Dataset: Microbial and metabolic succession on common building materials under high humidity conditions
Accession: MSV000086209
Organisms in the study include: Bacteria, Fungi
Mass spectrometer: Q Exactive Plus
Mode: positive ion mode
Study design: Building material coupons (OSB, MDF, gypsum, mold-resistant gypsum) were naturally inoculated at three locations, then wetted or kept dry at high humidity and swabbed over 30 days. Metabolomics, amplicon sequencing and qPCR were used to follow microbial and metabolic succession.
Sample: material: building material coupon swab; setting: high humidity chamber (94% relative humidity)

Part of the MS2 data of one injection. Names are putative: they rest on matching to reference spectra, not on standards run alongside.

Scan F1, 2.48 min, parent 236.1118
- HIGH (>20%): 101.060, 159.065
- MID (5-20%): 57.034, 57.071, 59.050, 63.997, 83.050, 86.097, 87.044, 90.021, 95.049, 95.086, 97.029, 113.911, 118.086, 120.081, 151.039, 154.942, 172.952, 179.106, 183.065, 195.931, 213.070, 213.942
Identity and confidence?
Ion formula C9H18NO6+; adduct and structure open. Confidence 0.96.
Chance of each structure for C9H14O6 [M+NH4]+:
- 39% triacetin, CC(=O)OCC(COC(C)=O)OC(C)=O
- 61% not listed
Peak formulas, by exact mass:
- 183.065: C9H11O4+ loss of 2 H2O + NH3
- 159.065: C7H11O4+ loss of C2H7NO2
- 151.039: C8H7O3+ loss of CH11NO3
- 101.060: C5H9O2+ loss of C4H9NO4
- 97.029: C5H5O2+ loss of C4H13NO4
- 95.086: C7H11+ loss of C2H7NO6
- 95.049: C6H7O+ loss of C3H11NO5
- 87.044: C4H7O2+ loss of C5H11NO4
- 83.050: C5H7O+ loss of C4H11NO5
- 59.050: C3H7O+ loss of C6H11NO5
- 57.071: C4H9+ loss of C5H9NO6
- 57.034: C3H5O+ loss of C6H13NO5

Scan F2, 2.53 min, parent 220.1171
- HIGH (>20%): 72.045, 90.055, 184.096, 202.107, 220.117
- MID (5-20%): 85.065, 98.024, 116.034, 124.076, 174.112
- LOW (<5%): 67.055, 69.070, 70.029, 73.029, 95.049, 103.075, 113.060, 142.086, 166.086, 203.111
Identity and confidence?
[M+H]+ of pantothenic acid (C9H17NO5); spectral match. CC(C)(CO)C(O)C(=O)NCCC(=O)O.
Peak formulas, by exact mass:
- 220.117: C9H18NO5+ precursor
- 202.107: C9H16NO4+ loss of H2O
- 184.096: C9H14NO3+ loss of 2 H2O
- 174.112: C8H16NO3+ loss of CH2O2
- 142.086: C7H12NO2+ loss of C2H6O3
- 124.076: C7H10NO+ loss of C2H8O4
- 116.034: C4H6NO3+ from *C(=O)NCCC(=O)O
- 113.060: C6H9O2+ loss of C3H9NO3
- 103.075: C5H11O2+ from *C(O)C(C)(C)CO
- 98.024: C4H4NO2+ loss of C5H14O3
- 95.049: C6H7O+ loss of C3H11NO4
- 90.055: C3H8NO2+ loss of C6H10O3
- 85.065: C5H9O+ loss of C4H9NO4
- 73.029: C3H5O2+ loss of C6H13NO3
- 72.045: C3H6NO+ loss of C6H12O4
- 70.029: C3H4NO+ loss of C6H14O4
- 69.070: C5H9+ loss of C4H9NO5
- 67.055: C5H7+ loss of C4H11NO5

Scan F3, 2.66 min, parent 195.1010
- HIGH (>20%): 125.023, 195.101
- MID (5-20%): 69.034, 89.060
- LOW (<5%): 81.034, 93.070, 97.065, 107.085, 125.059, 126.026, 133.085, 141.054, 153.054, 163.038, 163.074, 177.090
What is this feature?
Ion formula C11H15O3+; adduct and structure open. Confidence 1.00.
Peak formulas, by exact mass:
- 195.101: C11H15O3+ precursor
- 125.023: C6H5O3+ loss of C5H10
- 81.034: C5H5O+ loss of C6H10O2
- 69.034: C4H5O+ loss of C7H10O2

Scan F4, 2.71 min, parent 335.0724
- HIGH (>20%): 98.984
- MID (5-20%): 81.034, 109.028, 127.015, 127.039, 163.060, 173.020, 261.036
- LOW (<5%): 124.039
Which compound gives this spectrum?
C9H20O11P+; most likely C9H19O11P as [M+H]+. No structure assigned. Confidence 0.99.
Chance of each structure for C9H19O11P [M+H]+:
- 39% Glycerylphosphoinositol, O=P(O)(OCC(O)CO)OC1C(O)C(O)C(O)C(O)C1O
- 4% O=P(O)(OCC(O)CO)OC1OC(CO)C(O)C(O)C1O
- 3% O=P(O)(OC(CO)CO)OC1C(O)C(O)C(O)C(O)C1O (in silico)
- 54% not listed
Peak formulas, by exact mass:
- 261.036: C6H14O9P+ loss of C3H6O2
- 173.020: C3H10O6P+ loss of C6H10O5
- 163.060: C6H11O5+ loss of C3H9O6P
- 127.039: C6H7O3+
- 127.015: C2H8O4P+
- 109.028: C6H5O2+
- 98.984: H4O4P+
- 81.034: C5H5O+

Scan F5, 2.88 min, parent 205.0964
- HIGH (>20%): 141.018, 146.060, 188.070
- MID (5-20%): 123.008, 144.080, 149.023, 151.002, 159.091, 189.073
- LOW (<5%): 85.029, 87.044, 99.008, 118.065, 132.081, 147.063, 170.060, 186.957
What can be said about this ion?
Tentative: Tryptophan (C11H12N2O2, [M+H]+), NC(Cc1c[nH]c2ccccc12)C(=O)O, or a close isomer. The spectrum does not separate it from O=C(O)CNCc1c[nH]c2ccccc12.
Peak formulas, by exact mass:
- 188.070: C11H10NO2+ loss of NH3
- 170.060: C11H8NO+ loss of H2O + NH3
- 159.091: C10H11N2+ loss of CH2O2
- 146.060: C9H8NO+ loss of C2H5NO
- 144.080: C10H10N+ loss of CH3NO2
- 132.081: C9H10N+ loss of C2H3NO2
- 118.065: C8H8N+ loss of C3H5NO2

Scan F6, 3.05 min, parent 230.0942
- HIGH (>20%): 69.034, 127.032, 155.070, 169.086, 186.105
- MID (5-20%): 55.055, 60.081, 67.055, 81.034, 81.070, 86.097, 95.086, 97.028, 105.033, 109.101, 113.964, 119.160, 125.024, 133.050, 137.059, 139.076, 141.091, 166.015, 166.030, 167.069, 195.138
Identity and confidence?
Ion formula C9H16N3O2S+; adduct and structure open. Class: Carboxylic acids and derivatives. Confidence 0.94.
Peak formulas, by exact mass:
- 186.105: C8H16N3S+ loss of CO2
- 141.091: C8H13O2+ loss of CH3N3S
- 139.076: C8H11O2+ loss of CH5N3S
- 137.059: C8H9O2+ loss of CH7N3S
- 127.032: C5H7N2S+ loss of C4H9NO2
- 113.964: C3NO2S+ loss of C6H16N2
- 109.101: C8H13+ loss of CH3N3O2S
- 105.033: C7H5O+ loss of C2H11N3OS
- 97.028: C5H5O2+ loss of C4H11N3S
- 95.086: C7H11+ loss of C2H5N3O2S
- 86.097: C5H12N+ loss of C4H4N2O2S
- 81.070: C6H9+ loss of C3H7N3O2S
- 81.034: C5H5O+ loss of C4H11N3OS
- 69.034: C4H5O+ loss of C5H11N3OS
- 67.055: C5H7+ loss of C4H9N3O2S
- 60.081: C3H10N+ loss of C6H6N2O2S
- 55.055: C4H7+ loss of C5H9N3O2S

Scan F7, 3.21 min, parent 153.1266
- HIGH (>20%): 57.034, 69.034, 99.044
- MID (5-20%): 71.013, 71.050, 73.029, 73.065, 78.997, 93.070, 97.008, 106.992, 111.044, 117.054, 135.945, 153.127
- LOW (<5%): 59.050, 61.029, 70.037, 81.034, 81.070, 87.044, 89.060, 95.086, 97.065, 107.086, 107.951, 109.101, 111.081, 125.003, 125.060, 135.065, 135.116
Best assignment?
Ion formula C10H17O+; adduct and structure open. Confidence 1.00.
Peak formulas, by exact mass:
- 153.127: C10H17O+ precursor
- 107.086: C8H11+ loss of C2H6O
- 93.070: C7H9+ loss of C3H8O
- 81.034: C5H5O+ loss of C5H12
- 73.065: C4H9O+ loss of C6H8
- 71.050: C4H7O+ loss of C6H10
- 69.034: C4H5O+ loss of C6H12
- 57.034: C3H5O+ loss of C7H12

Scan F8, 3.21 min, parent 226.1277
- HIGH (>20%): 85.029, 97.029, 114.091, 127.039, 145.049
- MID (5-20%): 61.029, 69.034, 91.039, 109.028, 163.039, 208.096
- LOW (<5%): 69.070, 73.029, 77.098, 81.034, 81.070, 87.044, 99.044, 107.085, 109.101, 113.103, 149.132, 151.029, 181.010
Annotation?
Ion formula C8H20NO6+; adduct and structure open. Class: Organooxygen compounds. Confidence 1.00.
Peak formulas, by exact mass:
- 145.049: C6H9O4+ loss of C2H11NO2
- 127.039: C6H7O3+ loss of C2H13NO3
- 109.028: C6H5O2+ loss of C2H15NO4
- 97.029: C5H5O2+ loss of C3H15NO4
- 91.039: C3H7O3+ loss of C5H13NO3
- 85.029: C4H5O2+ loss of C4H15NO4
- 69.034: C4H5O+ loss of C4H15NO5
- 61.029: C2H5O2+ loss of C6H15NO4

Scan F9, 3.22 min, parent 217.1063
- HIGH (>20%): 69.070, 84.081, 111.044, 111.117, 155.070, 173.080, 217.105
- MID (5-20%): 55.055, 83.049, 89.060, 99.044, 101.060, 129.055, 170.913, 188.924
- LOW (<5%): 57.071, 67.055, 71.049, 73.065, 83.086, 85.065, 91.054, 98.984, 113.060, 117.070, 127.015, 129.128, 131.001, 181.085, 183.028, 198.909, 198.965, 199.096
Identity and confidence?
Formula C10H16O5 ([M+H]+), rings plus double bonds: 3. No structure assigned.
Peak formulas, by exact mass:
- 217.105: C10H17O5+ precursor
- 173.080: C8H13O4+ loss of C2H4O
- 155.070: C8H11O3+ loss of C2H6O2
- 129.128: C8H17O+ loss of C2O4
- 129.055: C6H9O3+ loss of C4H8O2
- 111.117: C8H15+ loss of C2H2O5
- 111.044: C6H7O2+ loss of C4H10O3
- 101.060: C5H9O2+ loss of C5H8O3
- 99.044: C5H7O2+ loss of C5H10O3
- 89.060: C4H9O2+ loss of C6H8O3
- 83.086: C6H11+ loss of C4H6O5
- 83.049: C5H7O+ loss of C5H10O4
- 69.070: C5H9+ loss of C5H8O5
- 55.055: C4H7+ loss of C6H10O5

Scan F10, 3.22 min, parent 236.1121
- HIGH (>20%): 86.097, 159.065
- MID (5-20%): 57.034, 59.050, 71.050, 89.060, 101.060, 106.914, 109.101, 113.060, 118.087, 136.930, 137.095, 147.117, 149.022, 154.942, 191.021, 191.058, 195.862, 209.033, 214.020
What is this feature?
Ion formula C9H18NO6+; adduct and structure open. Confidence 0.96.
Peak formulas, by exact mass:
- 159.065: C7H11O4+ loss of C2H7NO2
- 113.060: C6H9O2+ loss of C3H9NO4
- 109.101: C8H13+ loss of CH5NO6
- 101.060: C5H9O2+ loss of C4H9NO4
- 89.060: C4H9O2+ loss of C5H9NO4
- 71.050: C4H7O+ loss of C5H11NO5
- 59.050: C3H7O+ loss of C6H11NO5
- 57.034: C3H5O+ loss of C6H13NO5

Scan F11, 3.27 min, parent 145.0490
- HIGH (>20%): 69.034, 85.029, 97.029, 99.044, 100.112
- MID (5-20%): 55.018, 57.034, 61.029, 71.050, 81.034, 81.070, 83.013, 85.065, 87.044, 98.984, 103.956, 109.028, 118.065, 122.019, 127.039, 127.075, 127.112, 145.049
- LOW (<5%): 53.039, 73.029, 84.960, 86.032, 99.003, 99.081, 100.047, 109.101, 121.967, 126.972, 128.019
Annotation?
Ion formula C6H9O4+; adduct and structure open. Possibly formed in the source. Confidence 1.00.
Peak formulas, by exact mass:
- 145.049: C6H9O4+ precursor
- 127.039: C6H7O3+ loss of H2O
- 109.028: C6H5O2+ loss of 2 H2O
- 99.044: C5H7O2+ loss of CH2O2
- 97.029: C5H5O2+ loss of CH4O2
- 87.044: C4H7O2+ loss of C2H2O2
- 85.029: C4H5O2+ loss of C2H4O2
- 83.013: C4H3O2+ loss of C2H6O2
- 81.034: C5H5O+ loss of CH2O2 + H2O
- 71.050: C4H7O+ loss of C2H2O3
- 69.034: C4H5O+ loss of C2H4O3
- 61.029: C2H5O2+ loss of C4H4O2
- 57.034: C3H5O+ loss of C3H4O3
- 55.018: C3H3O+ loss of C3H6O3

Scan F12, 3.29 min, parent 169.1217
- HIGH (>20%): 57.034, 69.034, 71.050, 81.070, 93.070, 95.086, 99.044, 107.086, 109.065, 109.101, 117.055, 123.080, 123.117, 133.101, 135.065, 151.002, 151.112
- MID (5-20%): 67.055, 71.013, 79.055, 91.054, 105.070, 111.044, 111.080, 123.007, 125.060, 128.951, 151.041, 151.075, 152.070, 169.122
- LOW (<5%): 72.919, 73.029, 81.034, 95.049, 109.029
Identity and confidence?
Ion formula C10H17O2+; adduct and structure open. Confidence 1.00.
Peak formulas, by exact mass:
- 169.122: C10H17O2+ precursor
- 151.112: C10H15O+ loss of H2O
- 133.101: C10H13+ loss of 2 H2O
- 125.060: C7H9O2+ loss of C3H8
- 123.117: C9H15+ loss of CH2O2
- 123.080: C8H11O+ loss of C2H6O
- 111.080: C7H11O+ loss of C3H6O
- 111.044: C6H7O2+ loss of C4H10
- 109.101: C8H13+ loss of C2H4O2
- 109.065: C7H9O+ loss of C3H8O
- 107.086: C8H11+ loss of C2H6O2
- 105.070: C8H9+ loss of C2H8O2
- 99.044: C5H7O2+ loss of C5H10
- 95.086: C7H11+ loss of C3H6O2
- 95.049: C6H7O+ loss of C4H10O
- 93.070: C7H9+ loss of C3H8O2
- 91.054: C7H7+ loss of C3H10O2
- 81.070: C6H9+ loss of C4H8O2
- 81.034: C5H5O+ loss of C5H12O
- 79.055: C6H7+ loss of C4H10O2
- 73.029: C3H5O2+ loss of C7H12
- 71.050: C4H7O+ loss of C6H10O
- 71.013: C3H3O2+ loss of C7H14
- 69.034: C4H5O+ loss of C6H12O
- 67.055: C5H7+ loss of C5H10O2
- 57.034: C3H5O+ loss of C7H12O
